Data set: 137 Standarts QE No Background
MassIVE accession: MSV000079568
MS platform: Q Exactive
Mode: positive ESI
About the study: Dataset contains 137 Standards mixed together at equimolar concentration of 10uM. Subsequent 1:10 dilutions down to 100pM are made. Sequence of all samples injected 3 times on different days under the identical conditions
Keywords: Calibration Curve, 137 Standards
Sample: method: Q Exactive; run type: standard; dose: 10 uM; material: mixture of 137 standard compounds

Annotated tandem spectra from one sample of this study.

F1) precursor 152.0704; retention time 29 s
{79.022 / 2; 79.055 / 3 = C6H7+ loss of C2H3NO2; 106.065 / 12 = C7H8N+ loss of CH2O2; 107.049 / 59 = C7H7O+ loss of CH3NO; 109.029 / 4 = C6H5O2+ loss of C2H5N; 134.060 / 16 = C8H8NO+ loss of H2O; 135.044 / 77 = C8H7O2+ loss of NH3; 152.071 / 100 = precursor}
ID: Putatively Norepinephrine (C8H11NO3, [M+H-H2O]+): NCC(O)c1ccc(O)c(O)c1

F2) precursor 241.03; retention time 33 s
{120.012 / 74 = C3H6NO2S+ loss of C3H7NO2S; 122.027 / 46 = C3H8NO2S+ loss of C3H5NO2S; 136.973 / 2 = C3H5O2S2+ loss of C3H8N2O2; 151.983 / 100 = C3H6NO2S2+ loss of C3H7NO2; 153.999 / 7 = C3H8NO2S2+ loss of C3H5NO2; 177.999 / 5 = C5H8NO2S2+ loss of CH5NO2; 195.026 / 6 = C5H11N2O2S2+ loss of CH2O2; 241.031 / 11 = precursor}
ID: Cystine, C6H12N2O4S2, [M+H]+, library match (level 2). SMILES NC(CSSCC(N)C(=O)O)C(=O)O

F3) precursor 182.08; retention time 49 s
{91.055 / 6 = C7H7+ loss of C2H5NO3; 95.050 / 2 = C6H7O+ loss of C3H5NO2; 119.049 / 18 = C8H7O+ loss of CH5NO2; 123.044 / 32 = C7H7O2+ loss of C2H5NO; 136.076 / 100 = C8H10NO+ loss of CH2O2; 147.044 / 20 = C9H7O2+ loss of H2O + NH3; 165.054 / 49 = C9H9O3+ loss of NH3; 182.081 / 4 = precursor}
ID: Neutral formula C9H11NO3 ([M+H]+); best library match Tyrosine, SMILES NC(Cc1ccc(O)cc1)C(=O)O. No standard was run, so an isomer is possible.

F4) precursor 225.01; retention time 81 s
{137.012 / 18 = C4H6KN2O+ loss of C3H4OS; 146.996 / 17 = C5H4KN2O+ loss of C2H6OS; 155.022 / 5 = C4H8KN2O2+ loss of C3H2S; 165.007 / 100 = C5H6KN2O2+ loss of C2H4S; 183.017 / 11; 225.010 / 2 = precursor}
ID: [M+K]+, C7H10N2O2S, c1(S(N)(=O)=O)ccc(CN)cc1, Mafenide [level 2]

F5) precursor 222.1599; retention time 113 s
{91.055 / 5 = C7H7+ benzyl/tropylium; 106.065 / 4 = C7H8N+ loss of C5H12N2O; 118.041 / 4; 132.044 / 7; 135.068 / 2; 148.112 / 3 = C10H14N+ loss of C2H6N2O; 149.071 / 14 = C8H9N2O+ loss of C4H11N; 176.107 / 35 = C11H14NO+ loss of CH6N2; 177.115 / 47; 178.123 / 4 = C11H16NO+ loss of CH4N2; 191.118 / 100 = C11H15N2O+ loss of CH5N; 222.160 / 15 = precursor}
ID: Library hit: Procarbazine; C12H19N3O; [M+H]+; CNNCc1ccc(C(=O)NC(C)C)cc1. Stereochemistry is not determined.

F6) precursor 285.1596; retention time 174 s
{80.050 / 1; 92.050 / 5 = C6H6N+ (*Cc1ccncc1); 93.057 / 2; 107.061 / 1; 121.065 / 1; 135.092 / 11 = C8H11N2+ (*N(CC)Cc1ccncc1); 136.100 / 2; 137.107 / 3 = C8H13N2+ (*N(CC)Cc1ccncc1); 163.087 / 1 = C9H11N2O+ (*C(=O)N(CC)Cc1ccncc1); 176.094 / 2; 182.096 / 1; 225.044 / 1; 255.149 / 34 = C16H19N2O+ loss of CH2O; 267.149 / 6 = C17H19N2O+ loss of H2O; 285.159 / 100 = precursor}
ID: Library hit: tropicamide; C17H20N2O2; [M+H]+; C(O)C(C(=O)N(CC)Cc1ccncc1)c1ccccc1.

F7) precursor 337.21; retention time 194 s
{98.097 / 30 = C6H12N+; 116.107 / 100 = C6H14NO+ (*CC(O)CNC(C)C); 218.117 / 6 = C13H16NO2+ loss of C5H13NO2; 222.112 / 2 = C12H16NO3+ (*Oc1ccc(NC(=O)CCC)cc1C(C)=O); 260.128 / 15 = C15H18NO3+ loss of C3H11NO; 319.201 / 29 = C18H27N2O3+ loss of H2O; 337.212 / 80 = precursor}
ID: Acebutolol, C18H28N2O4, [M+H]+, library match (level 2). SMILES CCCC(=O)Nc1ccc(OCC(O)CNC(C)C)c(C(C)=O)c1

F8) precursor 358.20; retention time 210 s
{151.075 / 14 = C9H11O2+ (*Cc1ccc(OC)c(OC)c1); 165.091 / 5 = C10H13O2+ loss of C11H15NO2; 189.091 / 23 = C12H13O2+ loss of C9H15NO2; 206.117 / 100 = C12H16NO2+ (*C1c2cc(OC)c(OC)cc2CCN1C); 296.140 / 3; 327.158 / 12 = C20H23O4+ loss of CH5N; 358.201 / 16 = precursor}
ID: Level 2: Laudanosine | C21H27NO4 | [M+H]+ | c1(OC)ccc(CC2c3cc(OC)c(OC)cc3CCN2C)cc1OC

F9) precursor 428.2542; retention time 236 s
{97.076 / 4 = C5H9N2+; 98.084 / 11; 99.092 / 2 = C5H11N2+; 101.108 / 7 = C5H13N2+; 111.092 / 4 = C6H11N2+; 113.107 / 10 = C6H13N2+; 114.115 / 2; 137.107 / 2 = C8H13N2+; 155.118 / 23 = C8H15N2O+; 161.060 / 2 = C10H9O2+; 179.070 / 7 = C10H11O3+; 224.128 / 2 = C12H18NO3+; 260.175 / 4 = C15H22N3O+ (*CN1CCN(CC(O)=Nc2c(C)cccc2C)CC1); 264.146 / 2; 279.170 / 61 = C15H23N2O3+ (*CN1CCN(CC(O)COc2ccccc2OC)CC1); 286.190 / 2 = C17H24N3O+ loss of C7H10O3; 304.201 / 6 = C17H26N3O2+ (*CC(O)CN1CCN(CC(O)=Nc2c(C)cccc2C)CC1); 410.243 / 3 = C24H32N3O3+ loss of H2O; 428.254 / 100 = precursor}
ID: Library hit: Ranolazine; C24H33N3O4; [M+H]+; COc1ccccc1OCC(O)CN1CCN(CC(O)=Nc2c(C)cccc2C)CC1.

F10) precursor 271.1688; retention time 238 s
{81.070 / 8 = C6H9+ loss of C12H14O2; 93.070 / 4 = C7H9+ loss of C11H14O2; 95.086 / 4 = C7H11+ loss of C11H12O2; 107.049 / 4 = C7H7O+ loss of C11H16O; 107.086 / 8 = C8H11+ loss of C10H12O2; 109.101 / 4 = C8H13+ loss of C10H10O2; 133.065 / 67 = C9H9O+ loss of C9H14O; 145.065 / 9 = C10H9O+ loss of C8H14O; 147.080 / 3 = C10H11O+ loss of C8H12O; 157.065 / 56 = C11H9O+ loss of C7H14O; 159.080 / 39 = C11H11O+ loss of C7H12O; 171.080 / 5 = C12H11O+ loss of C6H12O; 173.096 / 3 = C12H13O+ loss of C6H10O; 183.080 / 11 = C13H11O+ loss of C5H12O; 185.096 / 4 = C13H13O+ loss of C5H10O; 197.096 / 28 = C14H13O+ loss of C4H10O; 201.127 / 8 = C14H17O+ loss of C4H6O; 211.112 / 7 = C15H15O+ loss of C3H8O; 213.127 / 10 = C15H17O+ loss of C3H6O; 227.143 / 32 = C16H19O+ loss of C2H4O; 253.158 / 100 = C18H21O+ loss of H2O; 271.169 / 14 = precursor}
ID: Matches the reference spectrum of Estriol. Formula C18H24O3, ion [M+H-H2O]+, structure CC12CCC3c4ccc(O)cc4CCC3C1CC(O)C2O.

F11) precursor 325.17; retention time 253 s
{109.045 / 76 = C7H6F+ fluorobenzyl; 116.050 / 10; 122.096 / 2; 156.081 / 3 = C11H10N+ loss of C9H12FNO; 166.065 / 6 = C12H8N+ loss of C8H14FNO; 221.063 / 3; 234.071 / 8; 238.065 / 2; 242.096 / 2; 247.079 / 3; 250.102 / 2; 262.102 / 62 = C18H13FN+ loss of C2H9NO; 276.995 / 4; 280.113 / 4 = C18H15FNO+ loss of C2H7N; 307.160 / 6 = C20H20FN2+ loss of H2O; 325.171 / 100 = precursor}
ID: Neutral formula C20H21FN2O ([M+H]+); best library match Citalopram, SMILES CN(C)CCCC1(c2ccc(F)cc2)OCc2cc(C#N)ccc21.

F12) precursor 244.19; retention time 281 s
{81.070 / 8 = C6H9+ loss of C7H17NO3; 83.086 / 7 = C6H11+ loss of C7H15NO3; 93.070 / 3; 95.086 / 6 = C7H11+ loss of C6H15NO3; 97.065 / 3; 97.101 / 5 = C7H13+ loss of C6H13NO3; 107.086 / 6 = C8H11+ loss of C5H15NO3; 111.081 / 2 = C7H11O+ loss of C6H15NO2; 121.101 / 5 = C9H13+ loss of C4H13NO3; 124.112 / 2; 138.128 / 2; 163.148 / 24 = C12H19+ loss of CH7NO3; 173.132 / 7 = C13H17+ loss of H9NO3; 180.174 / 46 = C12H22N+ loss of CH2O2 + H2O; 181.158 / 10 = C12H21O+ loss of CH5NO2; 190.159 / 4; 198.185 / 8 = C12H24NO+ loss of CH2O2; 208.169 / 10; 226.180 / 100 = C13H24NO2+ loss of H2O; 227.163 / 4}
ID: Level 2: N-Undecanoylglycine | C13H25NO3 | [M+H]+ | CCCCCCCCCCC(=O)NCC(=O)O Chain, branch and double-bond positions are not determined.

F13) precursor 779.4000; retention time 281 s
{122.096 / 100 = C8H12N+; 188.107 / 11 = C12H14NO+; 214.086 / 52 = C13H12NO2+; 224.128 / 12 = C12H18NO3+; 240.102 / 43 = C15H14NO2+; 263.154 / 28 = C18H19N2+; 291.149 / 73 = C19H19N2O+; 323.175 / 69 = C20H23N2O2+ (*C1(C(=O)OC)CC2C=C(CC)CN(Cc3c1[nH]c1ccccc31)C2); 357.159 / 14 = C23H21N2O2+; 379.201 / 38 = C23H27N2O3+; 389.185 / 13 = C24H25N2O3+; 397.211 / 13 = C23H29N2O4+; 457.233 / 16 = C25H33N2O6+; 467.217 / 32 = C26H31N2O6+; 469.233 / 78 = C26H33N2O6+; 527.239 / 32 = C28H35N2O8+; 566.266 / 17 = C34H36N3O5+; 588.307 / 19 = C34H42N3O6+ loss of C11H13NO2; 598.291 / 92 = C35H40N3O6+ loss of C10H15NO2; 626.285 / 24 = C36H40N3O7+ loss of C9H15NO; 636.306 / 11 = C38H42N3O6+ loss of C7H13NO2; 658.311 / 17 = C37H44N3O8+ loss of C8H11N}
ID: Putatively Vinorelbine (C45H54N4O8, [M+H]+): CCC1=CC2CN(C1)Cc1c([nH]c3ccccc13)C(C(=O)OC)(c1cc3c(cc1OC)N(C)C1C(O)(C(=O)OC)C(OC(C)=O)C4(CC)C=CCN5CCC31C54)C2

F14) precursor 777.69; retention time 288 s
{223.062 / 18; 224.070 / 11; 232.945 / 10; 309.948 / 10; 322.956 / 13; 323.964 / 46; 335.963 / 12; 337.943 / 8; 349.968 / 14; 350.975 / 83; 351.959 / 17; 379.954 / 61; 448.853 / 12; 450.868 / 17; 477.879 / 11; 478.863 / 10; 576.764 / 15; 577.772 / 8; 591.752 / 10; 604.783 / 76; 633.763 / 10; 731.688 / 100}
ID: Neutral formula C15H11I4NO4 ([M+H]+); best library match Thyroxine, SMILES NC(Cc1cc(I)c(Oc2cc(I)c(O)c(I)c2)c(I)c1)C(=O)O.

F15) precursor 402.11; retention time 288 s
{100.040 / 3 = C4H6NO2+; 114.037 / 23 = C5H8NS+; 128.049 / 2 = C9H6N+; 130.065 / 5 = C9H8N+; 144.044 / 41 = C9H6NO+; 160.042 / 100 = C6H10NO2S+; 172.075 / 25 = C11H10NO+; 186.055 / 7; 188.070 / 7 = C11H10NO2+ (*C(=O)c1c(-c2ccccc2)noc1C); 199.086 / 5 = C12H11N2O+; 243.076 / 45 = C13H11N2O3+ loss of C6H9NO2S}
ID: [M+H]+ of oxacillin (C19H19N3O5S); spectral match. Cc1onc(-c2ccccc2)c1C(=O)NC1C(=O)N2C1SC(C)(C)C2C(=O)O

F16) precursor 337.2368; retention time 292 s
{81.070 / 57 = C6H9+; 93.070 / 55 = C7H9+; 95.086 / 46 = C7H11+; 109.101 / 37 = C8H13+; 111.081 / 33 = C7H11O+; 119.086 / 31 = C9H11+; 121.101 / 35 = C9H13+; 131.086 / 43 = C10H11+; 133.101 / 33 = C10H13+; 135.117 / 31 = C10H15+; 145.101 / 30 = C11H13+ loss of C9H20O4; 147.117 / 46 = C11H15+ loss of C9H18O4; 159.117 / 32 = C12H15+ loss of C8H18O4; 173.132 / 34 = C13H17+ loss of C7H16O4; 185.132 / 32 = C14H17+ loss of C6H16O4; 191.143 / 32 = C13H19O+ loss of C7H14O3; 203.143 / 33 = C14H19O+ loss of C6H14O3; 273.221 / 51 = C19H29O+ loss of CH2O2 + H2O; 289.216 / 81 = C19H29O2+ loss of CH4O2; 291.231 / 40 = C19H31O2+ loss of CH2O2; 301.216 / 100 = C20H29O2+ loss of 2 H2O; 319.226 / 50 = C20H31O3+ loss of H2O}
ID: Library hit: alprostadil; C20H34O5; [M+H-H2O]+; C1C(=O)C(CCCCCCC(=O)O)C(C=CC(O)CCCCC)C1O.

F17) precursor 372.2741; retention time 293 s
{81.070 / 22 = C6H9+; 95.086 / 22 = C7H11+; 109.101 / 16 = C8H13+; 131.086 / 12 = C10H11+; 147.117 / 13; 149.132 / 11; 159.117 / 15 = C12H15+; 173.132 / 18 = C13H17+ loss of C7H21NO5; 177.127 / 17 = C12H17O+ loss of C8H21NO4; 185.132 / 14 = C14H17+ loss of C6H21NO5; 189.127 / 11 = C13H17O+ loss of C7H21NO4; 203.143 / 18 = C14H19O+ loss of C6H19NO4; 255.210 / 11 = C19H27+ loss of CH11NO5; 265.216 / 46 = C17H29O2+ loss of C3H9NO3; 273.221 / 27 = C19H29O+ loss of CH9NO4; 275.200 / 20 = C18H27O2+ loss of C2H11NO3; 277.216 / 12 = C18H29O2+ loss of C2H9NO3; 283.205 / 22 = C20H27O+ loss of H11NO4; 289.216 / 32 = C19H29O2+ loss of CH9NO3; 291.231 / 22 = C19H31O2+ loss of CH7NO3; 301.216 / 100 = C20H29O2+ loss of H9NO3; 319.226 / 36 = C20H31O3+ loss of 2 H2O + NH3}
ID: [M+NH4]+ of C20H34O5. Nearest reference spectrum alprostadil, CCCCCC(O)C=CC1C(O)CC(=O)C1CCCCCCC(=O)O; the fit is partial, so an isomer is as likely.

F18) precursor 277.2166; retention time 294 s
{79.055 / 37 = C6H7+ loss of C12H22O2; 81.070 / 36 = C6H9+ loss of C12H20O2; 83.086 / 17 = C6H11+ loss of C12H18O2; 91.055 / 18 = C7H7+ loss of C11H22O2; 93.070 / 100 = C7H9+ loss of C11H20O2; 95.086 / 32 = C7H11+ loss of C11H18O2; 105.070 / 23 = C8H9+ loss of C10H20O2; 107.086 / 61 = C8H11+ loss of C10H18O2; 109.101 / 17 = C8H13+ loss of C10H16O2; 119.086 / 25 = C9H11+ loss of C9H18O2; 121.101 / 44 = C9H13+ loss of C9H16O2; 133.101 / 22 = C10H13+ loss of C8H16O2; 135.117 / 34 = C10H15+ loss of C8H14O2; 147.117 / 26 = C11H15+ loss of C7H14O2; 149.132 / 51 = C11H17+ loss of C7H12O2; 161.132 / 27 = C12H17+ loss of C6H12O2; 163.148 / 17 = C12H19+ loss of C6H10O2; 165.070 / 12; 171.116 / 13; 221.153 / 14 = C14H21O2+ loss of C4H8; 232.070 / 25; 277.216 / 34 = precursor}
ID: C18H30O3, seen as [M+H-H2O]+: FA 18:3;O.

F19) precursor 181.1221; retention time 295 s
{79.055 / 1; 81.071 / 1 = C6H9+ loss of C5H8O2; 93.070 / 2 = C7H9+ loss of C4H8O2; 95.086 / 4 = C7H11+ loss of C4H6O2; 107.086 / 5 = C8H11+ loss of C3H6O2; 109.101 / 1 = C8H13+ loss of C3H4O2; 119.086 / 1 = C9H11+ loss of C2H6O2; 121.101 / 4 = C9H13+ loss of C2H4O2; 123.080 / 1 = C8H11O+ loss of C3H6O; 125.060 / 1 = C7H9O2+ loss of C4H8; 135.117 / 14 = C10H15+ loss of CH2O2; 137.132 / 1 = C10H17+ loss of CO2; 139.075 / 2 = C8H11O2+ loss of C3H6; 145.101 / 3 = C11H13+ loss of 2 H2O; 153.127 / 1 = C10H17O+ loss of CO; 163.112 / 13 = C11H15O+ loss of H2O; 181.122 / 100 = precursor}
ID: Dihydroactinidiolide, C11H16O2, [M+H]+, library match (level 2). SMILES CC1(C)CCCC2(C)OC(=O)C=C12

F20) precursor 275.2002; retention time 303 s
{81.070 / 4 = C6H9+ loss of C12H18O2; 83.050 / 7 = C5H7O+ loss of C13H20O; 95.086 / 4 = C7H11+ loss of C11H16O2; 107.049 / 3 = C7H7O+ loss of C11H20O; 109.065 / 19 = C7H9O+ loss of C11H18O; 135.117 / 6 = C10H15+ loss of C8H12O2; 145.101 / 11 = C11H13+ loss of C7H14O2; 147.117 / 6 = C11H15+ loss of C7H12O2; 149.132 / 4 = C11H17+ loss of C7H10O2; 157.101 / 3 = C12H13+ loss of C6H14O2; 161.096 / 3 = C11H13O+ loss of C7H14O; 163.111 / 6 = C11H15O+ loss of C7H12O; 175.112 / 3 = C12H15O+ loss of C6H12O; 183.117 / 4; 185.132 / 5 = C14H17+ loss of C4H10O2; 187.148 / 6 = C14H19+ loss of C4H8O2; 197.132 / 4 = C15H17+ loss of C3H10O2; 199.148 / 9 = C15H19+ loss of C3H8O2; 203.143 / 3 = C14H19O+ loss of C4H8O; 239.179 / 25 = C18H23+ loss of 2 H2O; 257.190 / 33 = C18H25O+ loss of H2O; 275.200 / 100 = precursor}
ID: Putatively Nandrolone (C18H26O2, [M+H]+): CC12CCC3C4CCC(=O)C=C4CCC3C1CCC2O Alternative with the same formula: CC12CCC3C4=C(CCC3C1CCC2O)CC(=O)CC4.

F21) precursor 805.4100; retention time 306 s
{101.024 / 2 = C4H5O3+ (*C(=O)COC(C)=O); 121.065 / 4 = C8H9O+; 163.112 / 35 = C11H15O+; 239.143 / 2 = C17H19O+; 265.159 / 4 = C19H21O+; 267.174 / 2 = C19H23O+; 279.174 / 2 = C20H23O+; 283.169 / 5 = C19H23O2+; 285.184 / 4 = C19H25O2+; 297.184 / 2 = C20H25O2+; 301.179 / 3 = C19H25O3+ (*C1(O)CCC2C3CCC4=CC(=O)CCC4(C)C3C(=O)CC21C); 307.169 / 6 = C21H23O2+; 313.179 / 4 = C20H25O3+; 325.179 / 11 = C21H25O3+; 341.174 / 2; 343.190 / 41 = C21H27O4+ (*CC(=O)C1(O)CCC2C3CCC4=CC(=O)CCC4(C)C3C(=O)CC21C); 361.200 / 13 = C21H29O5+ (*OCC(=O)C1(O)CCC2C3CCC4=CC(=O)CCC4(C)C3C(=O)CC21C); 385.200 / 6 = C23H29O5+; 403.211 / 100 = C23H31O6+}
ID: Level 2: Cortisone acetate | C23H30O6 | [2M+H]+ | CC(=O)OCC(=O)C1(O)CCC2C3CCC4=CC(=O)CCC4(C)C3C(=O)CC21C

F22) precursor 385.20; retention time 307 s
{121.065 / 25 = C8H9O+; 135.080 / 26 = C9H11O+; 147.080 / 16 = C10H11O+; 161.096 / 20 = C11H13O+; 173.096 / 11 = C12H13O+; 187.111 / 12 = C13H15O+ loss of C10H14O4; 189.091 / 22 = C12H13O2+ loss of C11H16O3; 199.111 / 11 = C14H15O+ loss of C9H14O4; 223.112 / 15 = C16H15O+ loss of C7H14O4; 241.122 / 27 = C16H17O2+ loss of C7H12O3; 265.158 / 22 = C19H21O+ loss of C4H8O4; 279.174 / 17 = C20H23O+ loss of C3H6O4; 283.132 / 24 = C18H19O3+ loss of C5H10O2; 283.169 / 25 = C19H23O2+ loss of C4H6O3; 285.148 / 10; 289.158 / 10 = C21H21O+ loss of C2H8O4; 297.184 / 19 = C20H25O2+ loss of C3H4O3; 307.169 / 42 = C21H23O2+ loss of C2H6O3; 313.179 / 41 = C20H25O3+ loss of C3H4O2; 325.179 / 82 = C21H25O3+ loss of C2H4O2; 343.190 / 100 = C21H27O4+ loss of C2H2O; 385.202 / 12 = precursor}
ID: Cortisone acetate, C23H30O6, [M+H-H2O]+, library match (level 2). SMILES C12CCC3=CC(=O)CCC3(C)C1C(=O)CC1(C)C2CCC1(O)C(=O)COC(C)=O

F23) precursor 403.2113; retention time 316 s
{101.024 / 7 = C4H5O3+ (*C(=O)COC(C)=O); 105.070 / 5 = C8H9+; 121.065 / 14 = C8H9O+; 135.080 / 5 = C9H11O+; 145.101 / 7 = C11H13+; 147.080 / 5 = C10H11O+; 163.112 / 100 = C11H15O+; 239.143 / 7 = C17H19O+ loss of C6H12O5; 265.158 / 9 = C19H21O+ loss of C4H10O5; 267.173 / 5 = C19H23O+ loss of C4H8O5; 279.174 / 6 = C20H23O+ loss of C3H8O5; 283.169 / 12 = C19H23O2+ loss of C4H8O4; 285.185 / 6 = C19H25O2+ loss of C4H6O4; 297.184 / 4 = C20H25O2+ loss of C3H6O4; 299.164 / 6 = C19H23O3+ loss of C4H8O3; 301.179 / 11 = C19H25O3+ (*C1(O)CCC2C3CC=C4CC(=O)CCC4(C)C3C(=O)CC21C); 307.169 / 11 = C21H23O2+ loss of C2H8O4; 313.179 / 8 = C20H25O3+ loss of C3H6O3; 325.179 / 19 = C21H25O3+ loss of C2H6O3; 343.190 / 62 = C21H27O4+ (*CC(=O)C1(O)CCC2C3CC=C4CC(=O)CCC4(C)C3C(=O)CC21C); 361.201 / 16 = C21H29O5+ loss of C2H2O; 403.211 / 34 = precursor}
ID: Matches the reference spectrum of Cortisone acetate. Formula C23H30O6, ion [M+H]+, structure CC(=O)OCC(=O)C1(O)CCC2C3CC=C4CC(=O)CCC4(C)C3C(=O)CC21C.

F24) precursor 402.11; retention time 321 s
{99.056 / 10; 114.037 / 16 = C5H8NS+; 122.096 / 2; 125.035 / 10; 143.045 / 4; 144.044 / 100 = C9H6NO+; 156.048 / 8; 160.043 / 64 = C6H10NO2S+; 172.075 / 9 = C11H10NO+; 186.055 / 50; 207.138 / 4; 215.081 / 32 = C12H11N2O2+ loss of C7H9NO3S; 216.066 / 2; 243.076 / 22 = C13H11N2O3+ loss of C6H9NO2S; 284.102 / 3; 328.093 / 13}
ID: Level 3: C19H19N3O5S | [M+H]+ | oxacillin or isomer | Cc1onc(-c2ccccc2)c1C(=O)NC1C(=O)N2C1SC(C)(C)C2C(=O)O

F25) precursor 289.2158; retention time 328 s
{81.071 / 2 = C6H9+; 83.050 / 4 = C5H7O+; 95.086 / 2 = C7H11+ loss of C12H18O2; 97.065 / 91 = C6H9O+ loss of C13H20O; 109.065 / 60 = C7H9O+ loss of C12H20O; 123.081 / 6 = C8H11O+ loss of C11H18O; 145.101 / 2 = C11H13+ loss of C8H16O2; 159.117 / 2 = C12H15+ loss of C7H14O2; 161.132 / 2 = C12H17+ loss of C7H12O2; 175.148 / 3 = C13H19+ loss of C6H10O2; 177.127 / 2 = C12H17O+ loss of C7H12O; 187.147 / 3 = C14H19+ loss of C5H10O2; 189.164 / 2 = C14H21+ loss of C5H8O2; 197.133 / 3; 213.164 / 3 = C16H21+ loss of C3H8O2; 253.195 / 13 = C19H25+ loss of 2 H2O; 271.205 / 12 = C19H27O+ loss of H2O; 289.216 / 100 = precursor}
ID: Testosterone, C19H28O2, [M+H]+, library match (level 2). SMILES C12(C)CCC3C(CCC4=CC(=O)CCC43C)C1CCC2O
